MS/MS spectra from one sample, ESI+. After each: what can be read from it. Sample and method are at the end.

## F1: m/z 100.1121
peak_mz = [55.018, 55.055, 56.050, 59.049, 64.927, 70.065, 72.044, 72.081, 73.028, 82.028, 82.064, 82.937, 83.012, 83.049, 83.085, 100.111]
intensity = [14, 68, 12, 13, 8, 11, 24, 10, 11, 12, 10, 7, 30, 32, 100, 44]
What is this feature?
Ion C6H14N+, likely [M+H]+ of C6H13N; structure open. Class: Organonitrogen compounds. Confidence 0.97. Elutes at 18 s.
Possible structures for C6H13N [M+H]+ (probability): Cyclohexylamine, NC1CCCCC1: 40%; none of these: 60%
Assigned peaks: 100.111 = C6H14N+ (precursor); 83.085 = C6H11+ (NH3 lost); 72.081 = C4H10N+ (C2H4 lost); 70.065 = C4H8N+ (C2H6 lost); 56.050 = C3H6N+ (C3H8 lost); 55.055 = C4H7+ (C2H7N lost)

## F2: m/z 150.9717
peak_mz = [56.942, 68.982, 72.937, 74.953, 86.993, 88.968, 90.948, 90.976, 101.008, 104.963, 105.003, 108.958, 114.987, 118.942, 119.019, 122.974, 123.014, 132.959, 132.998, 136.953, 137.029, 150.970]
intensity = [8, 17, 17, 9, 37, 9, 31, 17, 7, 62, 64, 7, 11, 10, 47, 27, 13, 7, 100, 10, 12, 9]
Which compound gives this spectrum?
No annotation. Elutes at 32 s.

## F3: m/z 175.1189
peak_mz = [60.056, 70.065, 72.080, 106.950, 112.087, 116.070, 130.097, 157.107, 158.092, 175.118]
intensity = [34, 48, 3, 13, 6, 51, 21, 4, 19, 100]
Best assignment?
Level 2: Arginine | C6H14N4O2 | [M+H]+ | NC(N)=NCCCC(N)C(=O)O. (Organic acids and derivatives / Carboxylic acids and derivatives). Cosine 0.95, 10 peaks. Elutes at 34 s.
Assigned peaks: 175.118 = C6H15N4O2+ (precursor); 158.092 = C6H12N3O2+ (NH3 lost); 157.107 = C6H13N4O+ (H2O lost); 130.097 = C5H12N3O+ (CH3NO lost); 116.070 = C5H10NO2+ from *CCCC(N)C(=O)O; 112.087 = C5H10N3+ (CH5NO2 lost); 72.080 = C4H10N+; 70.065 = C4H8N+

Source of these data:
Organism or sample type: Mus musculus
Mass spectrometer: Q Exactive HF
Material: pancreatic islets
Project: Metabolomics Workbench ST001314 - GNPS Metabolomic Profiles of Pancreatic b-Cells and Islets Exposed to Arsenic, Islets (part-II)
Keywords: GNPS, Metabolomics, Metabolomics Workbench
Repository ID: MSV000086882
